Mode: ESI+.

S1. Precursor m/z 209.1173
209.1172   19 <C12H17O3+ precursor>
191.1066   100 <C12H15O2+ loss of H2O>
173.0961   10 <C12H13O+ loss of 2 H2O>
167.1067   19 <C10H15O2+ loss of C2H2O>
163.1118   61 <C11H15O+ loss of CH2O2>
151.0754   68 <C9H11O2+ loss of C3H6O>
149.0962   57
147.1169   14 <C11H15+ loss of CH2O3>
145.1012   63 <C11H13+ loss of CH2O2 + H2O>
135.1168   8 <C10H15+ loss of C2H2O3>
131.0855   15 <C10H11+ loss of C2H6O3>
123.0804   4
121.1012   10
119.0855   10 <C9H11+ loss of C3H6O3>
109.0648   80 <C7H9O+>
107.0855   23 <C8H11+>
105.0699   17 <C8H9+>
99.0441   94 <C5H7O2+>
93.0699   9 <C7H9+>
91.0542   4 <C7H7+>
83.0493   7 <C5H7O+>
81.0700   9 <C6H9+>
Assignment: The ion is C12H17O3+. Eluted at 346 s.

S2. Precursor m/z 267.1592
267.1606   40 <C15H23O4+ precursor>
249.1490   89 <C15H21O3+ loss of H2O>
231.1382   100 <C15H19O2+ loss of 2 H2O>
213.1276   29 <C15H17O+ loss of 3 H2O>
209.1174   28 <C12H17O3+ loss of C3H6O>
207.1380   27 <C13H19O2+ loss of C2H4O2>
203.1435   28 <C14H19O+ loss of CH2O2 + H2O>
191.1068   69 <C12H15O2+ loss of C3H8O2>
189.1275   58 <C13H17O+ loss of C2H6O3>
173.0963   40 <C12H13O+ loss of C3H10O3>
171.1169   27 <C13H15+ loss of C2H8O4>
149.0963   39
145.1013   34 <C11H13+>
123.0805   31
121.1013   39
121.0649   27 <C8H9O+>
119.0856   26 <C9H11+>
109.0649   49 <C7H9O+>
107.0856   34 <C8H11+>
99.0442   60 <C5H7O2+>
95.0492   29 <C6H7O+>
93.0700   27 <C7H9+>
Assignment: The ion is C15H23O4+. Eluted at 350 s.

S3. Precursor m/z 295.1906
277.1799   17 <C17H25O3+ loss of H2O>
211.1330   45 <C12H19O3+ loss of C5H8O>
201.1275   22 <C14H17O+ loss of C3H10O3>
193.1224   34 <C12H17O2+>
167.1068   100 <C10H15O2+>
159.1170   36 <C12H15+>
153.0911   68 <C9H13O2+>
149.0963   19
141.0910   17 <C8H13O2+>
137.0962   18 <C9H13O+>
135.0805   47
133.1012   17
125.0962   57 <C8H13O+>
123.0805   25
119.0856   18 <C9H11+>
111.0805   19 <C7H11O+>
109.0649   57 <C7H9O+>
107.0856   28 <C8H11+>
99.0805   17 <C6H11O+>
99.0441   41 <C5H7O2+>
95.0856   27 <C7H11+>
93.0700   25 <C7H9+>
Assignment: C17H27O4+; most likely C17H26O4 as [M+H]+. No structure assigned. Eluted at 347 s.

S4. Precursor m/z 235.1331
235.1318   95 <C14H19O3+ precursor>
217.1587   39
217.1229   37 <C14H17O2+ loss of H2O>
199.1483   39
189.1275   23 <C13H17O+ loss of CH2O2>
177.0913   19 <C11H13O2+ loss of C3H6O>
175.1120   71 <C12H15O+ loss of C2H4O2>
159.1171   100 <C12H15+ loss of C2H4O3>
159.0808   40 <C11H11O+ loss of C3H8O2>
157.1014   31 <C12H13+ loss of C2H6O3>
147.1170   30 <C11H15+ loss of C3H4O3>
135.1169   24 <C10H15+>
135.0806   27
133.1013   23
131.0857   25 <C10H11+>
119.0856   27 <C9H11+>
109.0649   60 <C7H9O+>
107.0856   42 <C8H11+>
105.0700   23 <C8H9+>
95.0856   24 <C7H11+>
93.0700   21 <C7H9+>
81.0701   23 <C6H9+>
Assignment: The ion is C14H19O3+. Eluted at 351 s.

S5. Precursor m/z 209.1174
209.1173   27 <C12H17O3+ precursor>
191.1067   100 <C12H15O2+ loss of H2O>
173.0963   8 <C12H13O+ loss of 2 H2O>
163.1118   62 <C11H15O+ loss of CH2O2>
151.0755   34 <C9H11O2+ loss of C3H6O>
149.0962   11
147.1169   15 <C11H15+ loss of CH2O3>
145.1013   65 <C11H13+ loss of CH2O2 + H2O>
135.1169   9
131.0856   4
123.1168   9 <C9H15+ loss of C3H2O3>
123.0805   26
121.1012   5
119.0856   9 <C9H11+ loss of C3H6O3>
109.0649   65 <C7H9O+>
107.0856   10 <C8H11+>
105.0700   16 <C8H9+>
99.0441   12
93.0700   7 <C7H9+>
85.0285   7
83.0493   7
81.0701   10 <C6H9+>
Assignment: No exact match. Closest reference: 3,4-Dimethyl-5-pentyl-2-furanpropanoic acid, CCCCCc1oc(CCC(=O)O)c(C)c1C ([M+H]+ 239.1642), shifted by -30.0470 (-C2H6). Ion C12H17O3+, neutral C12H16O3. The formula is firmer than the structure. May be an in-source fragment of S2. Eluted at 353 s.

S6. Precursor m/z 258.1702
241.1437   56 <C13H21O4+ loss of NH3>
223.1331   50 <C13H19O3+ loss of H2O + NH3>
205.1227   22 <C13H17O2+ loss of 2 H2O + NH3>
183.1017   100 <C10H15O3+ loss of C3H9NO>
181.1224   49 <C11H17O2+ loss of C2H7NO2>
177.1276   9 <C12H17O+ loss of CH7NO3>
165.0911   33 <C10H13O2+ loss of C3H11NO2>
163.1118   28 <C11H15O+ loss of C2H9NO3>
145.1012   8 <C11H13+>
141.0910   35 <C8H13O2+>
139.1118   18 <C9H15O+>
129.0547   24 <C6H9O3+>
125.0598   7 <C7H9O2+>
123.0805   18
121.1012   41
119.0856   8 <C9H11+>
107.0856   6 <C8H11+>
101.0598   33 <C5H9O2+>
99.0441   9 <C5H7O2+>
95.0856   61 <C7H11+>
93.0700   7 <C7H9+>
81.0701   7 <C6H9+>
Assignment: The ion is C13H24NO4+. Eluted at 349 s.

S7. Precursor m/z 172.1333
172.1332   4 <C9H18NO2+ precursor>
155.1066   18 <C9H15O2+ loss of NH3>
137.0960   6 <C9H13O+ loss of H2O + NH3>
130.0862   3
119.0855   8 <C9H11+ loss of 2 H2O + NH3>
111.0803   4 <C7H11O+ loss of C2H7NO>
109.1012   100 <C8H13+ loss of CH5NO2>
95.0855   7 <C7H11+ loss of C2H7NO2>
91.0542   4
88.0393   12
83.0856   5 <C6H11+ loss of C3H7NO2>
81.0700   6 <C6H9+ loss of C3H9NO2>
Assignment: C9H18NO2+; most likely C9H14O2 as [M+NH4]+. No structure assigned. Eluted at 352 s.

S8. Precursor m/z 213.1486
195.1380   10 <C12H19O2+ loss of H2O>
177.1274   82 <C12H17O+ loss of 2 H2O>
159.1169   72 <C12H15+ loss of 3 H2O>
155.1068   8 <C9H15O2+ loss of C3H6O>
151.0653   8
137.0961   62 <C9H13O+ loss of C3H8O2>
135.1168   50 <C10H15+ loss of C2H6O3>
135.0806   6
133.1012   23
131.0855   7 <C10H11+ loss of C2H10O3>
121.1012   12
119.0855   50 <C9H11+ loss of C3H10O3>
113.0961   12 <C7H13O+>
109.1012   18 <C8H13+>
109.0648   7 <C7H9O+>
107.0855   26 <C8H11+>
99.0441   100 <C5H7O2+>
97.0648   7 <C6H9O+>
95.0855   40 <C7H11+>
95.0492   8 <C6H7O+>
93.0699   32 <C7H9+>
85.0649   9 <C5H9O+>
Assignment: The ion is C12H21O3+. Eluted at 353 s.

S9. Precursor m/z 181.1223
181.1223   18 <C11H17O2+ precursor>
163.1118   15 <C11H15O+ loss of H2O>
145.1013   5 <C11H13+ loss of 2 H2O>
139.0754   6 <C8H11O2+ loss of C3H6>
135.1168   5 <C10H15+ loss of CH2O2>
123.0805   100
123.0445   4
121.1013   21
121.0650   4
111.0805   8 <C7H11O+ loss of C4H6O>
107.0856   5 <C8H11+ loss of C3H6O2>
105.0700   5 <C8H9+ loss of C3H8O2>
99.0441   7 <C5H7O2+ loss of C6H10>
95.0856   10 <C7H11+ loss of C4H6O2>
95.0492   4
93.0700   5 <C7H9+ loss of C4H8O2>
Assignment: The ion is C11H17O2+. Eluted at 349 s.

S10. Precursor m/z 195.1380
195.1378   14 <C12H19O2+ precursor>
177.1274   81 <C12H17O+ loss of H2O>
159.1169   95 <C12H15+ loss of 2 H2O>
153.0911   16 <C9H13O2+ loss of C3H6>
149.0962   16
137.0961   86 <C9H13O+ loss of C3H6O>
137.0598   70 <C8H9O2+ loss of C4H10>
135.1168   73 <C10H15+ loss of C2H4O2>
135.0805   31
133.1012   29
131.0856   19 <C10H11+ loss of C2H8O2>
121.0648   13 <C8H9O+ loss of C4H10O>
119.0855   81 <C9H11+ loss of C3H8O2>
113.0961   21 <C7H13O+ loss of C5H6O>
109.0648   29 <C7H9O+ loss of C5H10O>
107.0855   51 <C8H11+ loss of C4H8O2>
99.0441   36 <C5H7O2+ loss of C7H12>
95.0855   100 <C7H11+>
95.0492   44 <C6H7O+>
93.0699   64 <C7H9+>
85.0649   12 <C5H9O+>
81.0701   13 <C6H9+>
Assignment: The ion is C12H19O2+. Eluted at 346 s.

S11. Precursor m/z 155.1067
155.1069   12 <C9H15O2+ precursor>
137.0962   6 <C9H13O+ loss of H2O>
119.0856   6 <C9H11+ loss of 2 H2O>
111.0805   10 <C7H11O+ loss of C2H4O>
109.1013   100 <C8H13+ loss of CH2O2>
107.0856   7 <C8H11+ loss of CH4O2>
99.0441   13 <C5H7O2+ loss of C4H8>
97.0649   7 <C6H9O+ loss of C3H6O>
96.0889   4
95.0856   14 <C7H11+ loss of C2H4O2>
95.0492   4
93.0700   10 <C7H9+ loss of C2H6O2>
91.0543   15 <C7H7+ loss of C2H8O2>
85.0649   8 <C5H9O+ loss of C4H6O>
83.0857   17 <C6H11+ loss of C3H4O2>
81.0701   43 <C6H9+ loss of C3H6O2>
79.0545   5 <C6H7+ loss of C3H8O2>
Assignment: The ion is C9H15O2+. Eluted at 354 s.

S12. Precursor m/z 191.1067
191.1067   65 <C12H15O2+ precursor>
173.0963   8 <C12H13O+ loss of H2O>
163.1118   7 <C11H15O+ loss of CO>
149.0962   5
147.1169   12 <C11H15+ loss of CO2>
145.1013   72 <C11H13+ loss of CH2O2>
133.1013   6
131.0856   5 <C10H11+ loss of C2H4O2>
119.0856   9 <C9H11+ loss of C3H4O2>
117.0699   3
109.0649   100 <C7H9O+ loss of C5H6O>
105.0700   20 <C8H9+ loss of C4H6O2>
91.0542   3
83.0493   6 <C5H7O+>
81.0701   4
Assignment: The ion is C12H15O2+. Eluted at 350 s.

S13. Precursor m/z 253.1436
235.1332   84 <C14H19O3+ loss of H2O>
217.1227   89 <C14H17O2+ loss of 2 H2O>
199.1118   40 <C14H15O+ loss of 3 H2O>
193.1224   26 <C12H17O2+ loss of C2H4O2>
189.1275   35 <C13H17O+ loss of CH2O2 + H2O>
177.0911   25 <C11H13O2+ loss of C3H8O2>
175.1119   96 <C12H15O+ loss of C2H6O3>
173.1327   21 <C13H17+ loss of CH4O4>
159.1168   19 <C12H15+ loss of C2H6O4>
159.0806   100 <C11H11O+ loss of C3H10O3>
157.1013   20 <C12H13+ loss of C2H8O4>
153.0912   25 <C9H13O2+>
149.0963   19
147.1169   21 <C11H15+>
137.0962   29 <C9H13O+>
135.0805   34
133.1013   18
109.0649   75 <C7H9O+>
107.0856   34 <C8H11+>
99.0441   65 <C5H7O2+>
95.0856   21 <C7H11+>
95.0492   20 <C6H7O+>
Assignment: The ion is C14H21O4+. Eluted at 351 s.

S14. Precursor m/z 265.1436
265.1435   51 <C15H21O4+ precursor>
247.1332   100 <C15H19O3+ loss of H2O>
229.1227   54 <C15H17O2+ loss of 2 H2O>
219.1380   26 <C14H19O2+ loss of CH2O2>
205.1225   41 <C13H17O2+ loss of C2H4O2>
201.1276   49 <C14H17O+ loss of CH2O2 + H2O>
189.0912   26 <C12H13O2+ loss of C3H8O2>
187.1120   33 <C13H15O+ loss of C2H6O3>
183.1169   17 <C14H15+ loss of CH6O4>
177.1276   18 <C12H17O+ loss of C3H4O3>
165.0913   17 <C10H13O2+>
161.0964   28 <C11H13O+>
159.1171   35 <C12H15+>
149.0963   16
147.0806   24 <C10H11O+>
145.1014   31 <C11H13+>
133.1013   16
123.0805   20
119.0856   16 <C9H11+>
109.0649   29 <C7H9O+>
99.0442   33 <C5H7O2+>
93.0700   18 <C7H9+>
Assignment: The ion is C15H21O4+. Eluted at 350 s.

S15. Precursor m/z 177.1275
177.1275   100 <C12H17O+ precursor>
159.1171   73 <C12H15+ loss of H2O>
149.1326   4 <C11H17+ loss of CO>
149.0963   11
144.0935   6
135.1169   17 <C10H15+ loss of C2H2O>
135.0806   9
133.1013   21
131.0856   15 <C10H11+ loss of C2H6O>
121.1013   4
121.0649   18 <C8H9O+ loss of C4H8>
119.0856   23 <C9H11+ loss of C3H6O>
117.0699   5 <C9H9+ loss of C3H8O>
109.0649   25 <C7H9O+ loss of C5H8>
107.0856   14 <C8H11+ loss of C4H6O>
105.0700   9 <C8H9+ loss of C4H8O>
97.0648   4 <C6H9O+ loss of C6H8>
95.0856   42 <C7H11+ loss of C5H6O>
95.0492   13 <C6H7O+ loss of C6H10>
93.0700   10 <C7H9+ loss of C5H8O>
91.0543   7 <C7H7+ loss of C5H10O>
81.0701   7 <C6H9+ loss of C6H8O>
Assignment: The ion is C12H17O+. Eluted at 346 s.

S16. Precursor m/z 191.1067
191.1069   78 <C12H15O2+ precursor>
173.1327   5
173.0963   15 <C12H13O+ loss of H2O>
173.0600   17
163.1119   12 <C11H15O+ loss of CO>
149.0963   18
147.1170   13 <C11H15+ loss of CO2>
145.1013   79 <C11H13+ loss of CH2O2>
133.1013   9
131.0857   11 <C10H11+ loss of C2H4O2>
121.1013   4
121.0649   5 <C8H9O+ loss of C4H6O>
119.0856   12 <C9H11+ loss of C3H4O2>
117.0700   5 <C9H9+ loss of C3H6O2>
109.0649   100 <C7H9O+ loss of C5H6O>
107.0856   6 <C8H11+ loss of C4H4O2>
105.0700   22 <C8H9+ loss of C4H6O2>
101.0599   6 <C5H9O2+ loss of C7H6>
93.0700   5 <C7H9+ loss of C5H6O2>
91.0543   5 <C7H7+>
83.0493   7 <C5H7O+>
81.0701   5 <C6H9+>
Assignment: The ion is C12H15O2+. Eluted at 344 s.

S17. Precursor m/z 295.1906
237.1487   48 <C14H21O3+ loss of C3H6O>
219.1381   39 <C14H19O2+ loss of C3H8O2>
201.1275   65 <C14H17O+ loss of C3H10O3>
183.1169   59 <C14H15+>
179.1068   100 <C11H15O2+>
177.1275   19 <C12H17O+>
173.1327   21 <C13H17+>
167.1068   86 <C10H15O2+>
161.0962   65 <C11H13O+>
159.1170   58 <C12H15+>
149.0963   20
143.0856   25 <C11H11+>
135.0805   21
133.1013   35
125.0962   60 <C8H13O+>
121.0648   58 <C8H9O+>
119.0856   34 <C9H11+>
109.0649   52 <C7H9O+>
107.0856   21 <C8H11+>
99.0441   37 <C5H7O2+>
95.0492   31 <C6H7O+>
93.0700   20 <C7H9+>
Assignment: C17H27O4+; most likely C17H26O4 as [M+H]+. No structure assigned. Eluted at 354 s.

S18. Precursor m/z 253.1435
235.1698   14
235.1332   30 <C14H19O3+ loss of H2O>
217.1579   11
217.1227   29 <C14H17O2+ loss of 2 H2O>
193.1224   11 <C12H17O2+ loss of C2H4O2>
177.0911   25 <C11H13O2+ loss of C3H8O2>
175.1119   24 <C12H15O+ loss of C2H6O3>
163.1119   16 <C11H15O+ loss of C3H6O3>
159.0807   17 <C11H11O+ loss of C3H10O3>
153.0911   15 <C9H13O2+>
137.0962   18 <C9H13O+>
135.0805   22
133.1012   10
119.0856   11 <C9H11+>
109.1013   12 <C8H13+>
109.0649   44 <C7H9O+>
107.0856   19 <C8H11+>
99.0441   100 <C5H7O2+>
97.0649   11 <C6H9O+>
95.0856   12 <C7H11+>
95.0492   22 <C6H7O+>
93.0700   11 <C7H9+>
Assignment: The ion is C14H21O4+. Eluted at 345 s.

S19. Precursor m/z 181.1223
181.1223   66 <C11H17O2+ precursor>
163.1118   100 <C11H15O+ loss of H2O>
145.1012   26 <C11H13+ loss of 2 H2O>
139.0754   4 <C8H11O2+ loss of C3H6>
135.1168   23 <C10H15+ loss of CH2O2>
135.0805   4
123.0804   57
123.0442   4 <C7H7O2+ loss of C4H10>
121.1012   74
121.0650   4
119.0856   13 <C9H11+ loss of C2H6O2>
111.0805   13 <C7H11O+ loss of C4H6O>
109.0648   5 <C7H9O+ loss of C4H8O>
107.0855   19 <C8H11+ loss of C3H6O2>
105.0699   23 <C8H9+ loss of C3H8O2>
99.0441   10 <C5H7O2+ loss of C6H10>
95.0855   18 <C7H11+ loss of C4H6O2>
95.0492   5 <C6H7O+ loss of C5H10O>
93.0699   20 <C7H9+ loss of C4H8O2>
81.0700   8 <C6H9+>
79.0544   6 <C6H7+>
Assignment: The ion is C11H17O2+. Eluted at 355 s.

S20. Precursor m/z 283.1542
283.1573   12 <C15H23O5+ precursor>
265.1439   100 <C15H21O4+ loss of H2O>
248.1365   11
247.1333   58 <C15H19O3+ loss of 2 H2O>
229.1225   13 <C15H17O2+ loss of 3 H2O>
223.1330   54 <C13H19O3+ loss of C2H4O2>
205.1224   50 <C13H17O2+ loss of C2H6O3>
187.1118   18 <C13H15O+ loss of C2H8O4>
183.1018   19 <C10H15O3+>
165.0911   18 <C10H13O2+>
159.1169   12 <C12H15+>
149.0962   13
147.0805   11 <C10H11O+>
145.1012   12 <C11H13+>
137.0961   22 <C9H13O+>
123.0805   18
119.0856   11 <C9H11+>
109.0649   19 <C7H9O+>
101.0598   26 <C5H9O2+>
99.0441   84 <C5H7O2+>
95.0492   18 <C6H7O+>
93.0699   18 <C7H9+>
Assignment: The ion is C15H23O5+. Eluted at 355 s.

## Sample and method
Source given for the study: environmental samples
MS platform: Q Exactive
Study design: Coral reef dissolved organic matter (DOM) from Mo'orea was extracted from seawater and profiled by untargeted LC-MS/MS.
Setting: coral reef, Mo'orea
Method: Q Exactive LC-MS/MS, PPL extract
Material: seawater DOM (PPL extract)
Title: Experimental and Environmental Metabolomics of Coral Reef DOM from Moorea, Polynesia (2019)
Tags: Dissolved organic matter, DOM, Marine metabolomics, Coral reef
